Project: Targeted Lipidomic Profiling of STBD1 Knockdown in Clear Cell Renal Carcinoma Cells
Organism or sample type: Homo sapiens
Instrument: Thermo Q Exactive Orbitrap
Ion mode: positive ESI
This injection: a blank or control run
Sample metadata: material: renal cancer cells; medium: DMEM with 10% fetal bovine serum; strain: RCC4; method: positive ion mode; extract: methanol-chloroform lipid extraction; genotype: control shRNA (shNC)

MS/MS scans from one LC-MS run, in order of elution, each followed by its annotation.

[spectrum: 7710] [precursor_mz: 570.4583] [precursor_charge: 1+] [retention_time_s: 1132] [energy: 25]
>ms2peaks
* 89.060 100 C4H9O2+
* 133.086 92 C6H13O3+
* 135.140 9
* 177.113 26 C8H17O4+
* 327.203 11 C14H31O8+
* 371.227 34
* 468.280 10
* 491.989 9
* 526.112 9
* 536.014 8
Likely formula C29H60O9 ([M+NH4]+, ion C29H64NO9+). (p = 0.94).
Chance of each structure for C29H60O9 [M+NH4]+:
- CCCCCCCCCCCC(C)OCCOCCOCCOCCOCCOCCOCCOCCO: 0.26
- CCCCCCCCCCCCCOCCOCCOCCOCCOCCOCCOCCOCCO: 0.14
- CCCCCCCCCCC(CC)OCCOCCOCCOCCOCCOCCOCCOCCO (in silico): 0.04
- CCCCCCC(CCCCCC)OCCOCCOCCOCCOCCOCCOCCOCCO (in silico): 0.03
- not listed: 0.53

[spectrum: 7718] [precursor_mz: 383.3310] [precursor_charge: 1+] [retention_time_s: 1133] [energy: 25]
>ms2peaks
* 81.071 7 C6H9+
* 134.950 2
* 157.101 3 C12H13+
* 247.240 2
* 383.331 100 C27H43O+ precursor
The ion is C27H43O+. (p = 0.95).
Chance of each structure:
- CC(C)CCCC(C)C1CCC2C3=CC=C4CC(O)C=CC4(C)C3CCC21C as [M+H]+: 0.24
- 7-Oxocholesterol, CC(C)CCCC(C)C1CCC2C3C(=O)C=C4CC(O)CCC4(C)C3CCC12C as [M+H-H2O]+: 0.08
- CC(C)CCCC(C)C1CCC2C3C(O)C=C4CC(O)CCC4(CO)C3CCC12C as [M+H-2H2O]+: 0.06
- not listed: 0.62

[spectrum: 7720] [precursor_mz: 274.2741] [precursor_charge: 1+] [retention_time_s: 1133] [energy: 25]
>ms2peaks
* 88.077 2 C4H10NO+
* 106.087 2 C4H12NO2+
* 204.048 2
* 274.274 100 C16H36NO2+ precursor
The ion is C16H36NO2+. (p = 0.92).
Chance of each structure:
- Palmitic acid, CCCCCCCCCCCCCCCC(=O)O as [M+NH4]+: 0.30
- Lauryldiethanolamine, CCCCCCCCCCCCN(CCO)CCO as [M+H]+: 0.07
- not listed: 0.63

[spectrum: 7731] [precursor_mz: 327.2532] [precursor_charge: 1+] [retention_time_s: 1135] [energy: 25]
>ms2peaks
* 81.071 26 C6H9+
* 83.086 30 C6H11+
* 89.060 62
* 95.086 40 C7H11+
* 97.065 25 C6H9O+
* 97.102 30 C7H13+
* 97.941 22
* 109.102 56 C8H13+
* 117.941 18
* 127.112 96 C8H15O+
* 133.086 28
* 327.255 100 C19H35O4+ precursor
The ion is C19H35O4+. (p = 1.00)

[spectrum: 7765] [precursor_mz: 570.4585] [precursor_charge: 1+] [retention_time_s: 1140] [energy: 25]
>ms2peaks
* 89.060 95 C4H9O2+
* 133.086 100 C6H13O3+
* 177.111 22
* 371.230 29 C16H35O9+
Likely formula C29H60O9 ([M+NH4]+, ion C29H64NO9+). (p = 0.96).
Chance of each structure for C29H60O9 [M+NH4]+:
- CCCCCCCCCCCC(C)OCCOCCOCCOCCOCCOCCOCCOCCO: 0.26
- CCCCCCCCCCCCCOCCOCCOCCOCCOCCOCCOCCOCCO: 0.14
- CCCCCCCCCCC(CC)OCCOCCOCCOCCOCCOCCOCCOCCO (in silico): 0.04
- CCCCCCC(CCCCCC)OCCOCCOCCOCCOCCOCCOCCOCCO (in silico): 0.03
- not listed: 0.53
